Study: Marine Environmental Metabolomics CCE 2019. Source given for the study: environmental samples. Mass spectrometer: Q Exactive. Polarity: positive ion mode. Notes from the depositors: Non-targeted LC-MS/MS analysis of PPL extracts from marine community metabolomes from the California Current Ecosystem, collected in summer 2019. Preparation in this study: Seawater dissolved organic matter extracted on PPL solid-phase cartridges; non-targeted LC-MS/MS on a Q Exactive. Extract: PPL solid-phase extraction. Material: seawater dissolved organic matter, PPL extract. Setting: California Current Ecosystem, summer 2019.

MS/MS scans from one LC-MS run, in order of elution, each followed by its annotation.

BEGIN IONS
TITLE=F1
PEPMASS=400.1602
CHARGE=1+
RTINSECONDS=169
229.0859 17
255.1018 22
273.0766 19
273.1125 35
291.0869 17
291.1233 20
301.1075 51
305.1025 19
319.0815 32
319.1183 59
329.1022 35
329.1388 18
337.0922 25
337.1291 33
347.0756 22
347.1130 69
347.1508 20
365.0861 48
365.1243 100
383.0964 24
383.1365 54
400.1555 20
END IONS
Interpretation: Likely formula C18H22O9 ([M+NH4]+, ion C18H26NO9+). Estimated probability 0.98.
Assigned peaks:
365.1243 C18H21O8+ (loss of H2O + NH3)
347.1130 C18H19O7+ (loss of 2 H2O + NH3)
337.1291 C17H21O7+ (loss of CH5NO2)
337.0922 C16H17O8+ (loss of C2H9NO)
329.1022 C18H17O6+ (loss of H9NO3)
319.1183 C17H19O6+ (loss of CH7NO3)
319.0815 C16H15O7+ (loss of C2H11NO2)
305.1025 C16H17O6+ (loss of C2H9NO3)
301.1075 C17H17O5+ (loss of CH9NO4)
291.1233 C16H19O5+ (loss of C2H7NO4)
291.0869 C15H15O6+ (loss of C3H11NO3)
273.1125 C16H17O4+ (loss of C2H9NO5)
273.0766 C15H13O5+ (loss of C3H13NO4)
255.1018 C16H15O3+ (loss of C2H11NO6)

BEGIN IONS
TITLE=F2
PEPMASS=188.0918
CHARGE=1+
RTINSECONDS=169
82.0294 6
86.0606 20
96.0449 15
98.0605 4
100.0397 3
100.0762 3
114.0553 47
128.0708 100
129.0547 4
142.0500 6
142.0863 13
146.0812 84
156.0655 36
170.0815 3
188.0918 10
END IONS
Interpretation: Ion formula C8H14NO4+; adduct and structure open. Estimated probability 1.00.
Assigned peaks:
188.0918 precursor
156.0655 C7H10NO3+ (loss of CH4O)
146.0812 C6H12NO3+ (loss of C2H2O)
142.0863 C7H12NO2+ (loss of CH2O2)
142.0500 C6H8NO3+ (loss of C2H6O)
128.0708 C6H10NO2+ (loss of C2H4O2)
114.0553 C5H8NO2+ (loss of C3H6O2)
96.0449 C5H6NO+ (loss of C3H8O3)
86.0606 C4H8NO+ (loss of C4H6O3)
82.0294 C4H4NO+ (loss of C4H10O3)

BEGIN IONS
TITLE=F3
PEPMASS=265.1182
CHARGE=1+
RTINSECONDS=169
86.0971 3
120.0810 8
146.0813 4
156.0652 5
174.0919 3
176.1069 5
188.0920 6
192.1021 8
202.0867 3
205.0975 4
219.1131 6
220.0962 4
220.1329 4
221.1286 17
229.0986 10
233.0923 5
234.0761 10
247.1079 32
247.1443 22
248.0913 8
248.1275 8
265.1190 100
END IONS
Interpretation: Ion formula C13H17N2O4+; adduct and structure open. Estimated probability 0.99.
Assigned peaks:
265.1190 precursor
247.1079 C13H15N2O3+ (loss of H2O)
234.0761 C12H12NO4+ (loss of CH5N)
233.0923 C12H13N2O3+ (loss of CH4O)
229.0986 C13H13N2O2+ (loss of 2 H2O)
221.1286 C12H17N2O2+ (loss of CO2)
219.1131 C12H15N2O2+ (loss of CH2O2)
205.0975 C11H13N2O2+ (loss of C2H4O2)
202.0867 C12H12NO2+ (loss of CH5NO2)
192.1021 C11H14NO2+ (loss of C2H3NO2)
188.0920 C8H14NO4+ (loss of C5H3N)
176.1069 C11H14NO+ (loss of C2H3NO3)
174.0919 C11H12NO+ (loss of C2H5NO3)
156.0652 C7H10NO3+ (loss of C6H7NO)
146.0813 C6H12NO3+ (loss of C7H5NO)
120.0810 C8H10N+ (loss of C5H7NO4)
86.0971 C5H12N+ (loss of C8H5NO4)
